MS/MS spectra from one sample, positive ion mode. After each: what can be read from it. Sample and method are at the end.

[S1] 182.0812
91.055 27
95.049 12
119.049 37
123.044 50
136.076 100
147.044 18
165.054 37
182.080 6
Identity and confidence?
Composition C9H12NO3+; not identified further. Class: Carboxylic acids and derivatives. Confidence 1.00. tR 0.3 min.
Peak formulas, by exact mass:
- 182.080 C9H12NO3+ precursor
- 165.054 C9H9O3+ (NH3 lost)
- 147.044 C9H7O2+ (H2O + NH3 lost)
- 136.076 C8H10NO+ (CH2O2 lost)
- 123.044 C7H7O2+ (C2H5NO lost)
- 119.049 C8H7O+ (CH5NO2 lost)
- 95.049 C6H7O+ (C3H5NO2 lost)
- 91.055 C7H7+ (C2H5NO3 lost)

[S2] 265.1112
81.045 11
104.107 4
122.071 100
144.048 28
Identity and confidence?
Composition C12H17N4OS+; not identified further. Class: Diazines. Confidence 1.00. tR 0.3 min.
Peak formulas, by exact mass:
- 144.048 C6H10NOS+
- 122.071 C6H8N3+
- 81.045 C4H5N2+

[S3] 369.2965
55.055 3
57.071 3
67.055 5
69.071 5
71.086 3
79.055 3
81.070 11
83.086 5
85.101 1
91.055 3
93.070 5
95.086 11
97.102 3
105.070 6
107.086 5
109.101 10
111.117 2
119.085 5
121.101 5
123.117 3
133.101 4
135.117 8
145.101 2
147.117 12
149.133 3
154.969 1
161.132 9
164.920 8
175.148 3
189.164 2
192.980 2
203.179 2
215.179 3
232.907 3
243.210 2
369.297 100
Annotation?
C20H42NaO4+ fits the precursor and fragments; [M+Na]+ of C20H42O4. Structure not assigned. tR 0.4 min.
Peak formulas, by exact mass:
- 369.297 C20H42NaO4+ precursor
- 189.164 C14H21+
- 175.148 C13H19+
- 161.132 C12H17+
- 149.133 C11H17+
- 147.117 C11H15+
- 135.117 C10H15+
- 123.117 C9H15+
- 121.101 C9H13+
- 119.085 C9H11+
- 111.117 C8H15+
- 109.101 C8H13+
- 107.086 C8H11+
- 105.070 C8H9+
- 97.102 C7H13+
- 95.086 C7H11+
- 93.070 C7H9+
- 91.055 C7H7+
- 85.101 C6H13+
- 83.086 C6H11+
- 81.070 C6H9+
- 79.055 C6H7+
- 71.086 C5H11+
- 69.071 C5H9+
- 67.055 C5H7+
- 57.071 C4H9+
- 55.055 C4H7+

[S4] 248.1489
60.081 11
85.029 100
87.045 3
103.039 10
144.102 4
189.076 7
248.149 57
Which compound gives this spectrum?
C11H21NO5, seen as [M+H]+: CAR 4:0;O. Only the carbons, unsaturation and extra oxygens of the chain are known. tR 0.4 min.
Peak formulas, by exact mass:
- 248.149 C11H22NO5+ precursor
- 189.076 C8H13O5+ (C3H9N lost)
- 144.102 C7H14NO2+
- 103.039 C4H7O3+
- 85.029 C4H5O2+
- 60.081 C3H10N+

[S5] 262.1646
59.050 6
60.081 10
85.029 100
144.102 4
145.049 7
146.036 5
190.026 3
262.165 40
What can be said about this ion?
acylcarnitine; CAR 5:0;O; C12H23NO5; [M+H]+. tR 0.4 min.
Peak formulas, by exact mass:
- 262.165 C12H24NO5+ precursor
- 145.049 C6H9O4+
- 85.029 C4H5O2+
- 60.081 C3H10N+
- 59.050 C3H7O+

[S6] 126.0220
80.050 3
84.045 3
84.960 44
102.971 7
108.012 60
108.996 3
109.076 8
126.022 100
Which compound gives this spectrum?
Taurine, NCCS(=O)(=O)O or a close isomer (C2H7NO3S, [M+H]+). Class: Organic sulfonic acids and derivatives. Confidence 0.94. tR 0.5 min.
Possible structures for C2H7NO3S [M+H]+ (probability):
- Taurine, NCCS(=O)(=O)O: 0.48
- something else: 0.52
Peak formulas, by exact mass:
- 126.022 C2H8NO3S+ precursor
- 108.996 C2H5O3S+ (NH3 lost)
- 108.012 C2H6NO2S+ (H2O lost)

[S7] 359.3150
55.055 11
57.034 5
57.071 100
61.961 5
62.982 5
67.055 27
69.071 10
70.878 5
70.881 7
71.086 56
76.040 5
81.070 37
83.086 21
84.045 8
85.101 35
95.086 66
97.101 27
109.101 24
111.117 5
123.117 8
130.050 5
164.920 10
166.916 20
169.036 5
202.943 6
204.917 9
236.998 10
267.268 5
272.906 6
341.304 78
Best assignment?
C21H43O4+; most likely C21H42O4 as [M+H]+. No structure assigned. Class: Glycerolipids. Confidence 0.97. tR 0.5 min.
Peak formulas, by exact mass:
- 341.304 C21H41O3+ (H2O lost)
- 267.268 C18H35O+ (C3H8O3 lost)
- 123.117 C9H15+
- 111.117 C8H15+
- 109.101 C8H13+
- 97.101 C7H13+
- 95.086 C7H11+
- 85.101 C6H13+
- 83.086 C6H11+
- 81.070 C6H9+
- 71.086 C5H11+
- 69.071 C5H9+
- 67.055 C5H7+
- 57.071 C4H9+
- 57.034 C3H5O+
- 55.055 C4H7+

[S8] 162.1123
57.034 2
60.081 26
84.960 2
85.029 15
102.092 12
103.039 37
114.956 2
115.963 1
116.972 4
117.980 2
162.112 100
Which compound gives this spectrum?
Composition C7H16NO3+; not identified further. Confidence 1.00. tR 0.6 min.
Peak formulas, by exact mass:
- 162.112 C7H16NO3+ precursor
- 103.039 C4H7O3+ (C3H9N lost)
- 102.092 C5H12NO+ (C2H4O2 lost)
- 85.029 C4H5O2+ (C3H11NO lost)
- 60.081 C3H10N+
- 57.034 C3H5O+

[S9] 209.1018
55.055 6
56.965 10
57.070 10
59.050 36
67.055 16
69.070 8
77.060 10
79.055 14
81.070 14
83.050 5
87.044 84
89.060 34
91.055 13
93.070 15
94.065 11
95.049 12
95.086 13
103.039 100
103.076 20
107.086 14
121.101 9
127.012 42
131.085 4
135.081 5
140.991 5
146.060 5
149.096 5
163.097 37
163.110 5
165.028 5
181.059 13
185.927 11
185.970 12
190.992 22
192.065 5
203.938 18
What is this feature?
Composition C8H17O6+; not identified further. Confidence 0.98. tR 0.7 min.
Peak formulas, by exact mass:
- 163.097 C7H15O4+ (CH2O2 lost)
- 103.076 C5H11O2+
- 103.039 C4H7O3+
- 95.086 C7H11+
- 95.049 C6H7O+
- 93.070 C7H9+
- 91.055 C7H7+
- 89.060 C4H9O2+
- 87.044 C4H7O2+
- 83.050 C5H7O+
- 81.070 C6H9+
- 79.055 C6H7+
- 77.060 C3H9O2+
- 69.070 C5H9+
- 67.055 C5H7+
- 59.050 C3H7O+
- 57.070 C4H9+
- 55.055 C4H7+

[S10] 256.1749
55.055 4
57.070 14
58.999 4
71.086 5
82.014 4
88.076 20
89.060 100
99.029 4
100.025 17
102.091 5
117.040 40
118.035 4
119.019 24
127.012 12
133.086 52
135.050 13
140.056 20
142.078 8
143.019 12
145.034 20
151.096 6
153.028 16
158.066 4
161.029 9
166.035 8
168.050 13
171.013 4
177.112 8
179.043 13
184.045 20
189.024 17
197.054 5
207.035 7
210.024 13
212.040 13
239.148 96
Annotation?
Composition C10H26NO6+; not identified further. Confidence 0.99. tR 0.7 min.
Peak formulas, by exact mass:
- 239.148 C10H23O6+ (NH3 lost)
- 151.096 C6H15O4+
- 89.060 C4H9O2+
- 71.086 C5H11+
- 57.070 C4H9+
- 55.055 C4H7+

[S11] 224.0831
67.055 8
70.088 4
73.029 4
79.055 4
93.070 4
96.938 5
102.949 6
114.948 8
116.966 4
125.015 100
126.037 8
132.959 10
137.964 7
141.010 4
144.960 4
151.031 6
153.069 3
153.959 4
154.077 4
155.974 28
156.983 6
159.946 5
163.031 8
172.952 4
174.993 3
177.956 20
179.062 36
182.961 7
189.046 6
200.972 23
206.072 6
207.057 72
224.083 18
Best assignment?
Composition C12H15ClNO+; not identified further. Confidence 1.00. tR 0.7 min.
Peak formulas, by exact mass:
- 224.083 C12H15ClNO+ precursor
- 207.057 C12H12ClO+ (NH3 lost)
- 206.072 C12H13ClN+ (H2O lost)
- 189.046 C12H10Cl+ (H2O + NH3 lost)
- 179.062 C11H12Cl+ (CH3NO lost)
- 163.031 C10H8Cl+ (C2H7NO lost)
- 151.031 C9H8Cl+ (C3H7NO lost)
- 125.015 C7H6Cl+ (C5H9NO lost)
- 93.070 C7H9+
- 67.055 C5H7+

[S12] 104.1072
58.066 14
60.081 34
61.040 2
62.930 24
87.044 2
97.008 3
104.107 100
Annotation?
Best structure, with high confidence: Choline, C[N+](C)(C)CCO (C5H14NO, [M]+). Class: Organonitrogen compounds. Confidence 0.95. tR 1.3 min.
Possible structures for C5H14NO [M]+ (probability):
- Choline, C[N+](C)(C)CCO: 0.95
- something else: 0.05
Peak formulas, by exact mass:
- 104.107 C5H14NO+ precursor
- 60.081 C3H10N+ protonated trimethylamine
- 58.066 C3H8N+ dimethyliminium

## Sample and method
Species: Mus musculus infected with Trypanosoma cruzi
MS platform: q-exactive plus
Run details: health: chronic Chagas disease; treatment: Trypanosoma cruzi infection; material: left ventricle, inner wall
Title: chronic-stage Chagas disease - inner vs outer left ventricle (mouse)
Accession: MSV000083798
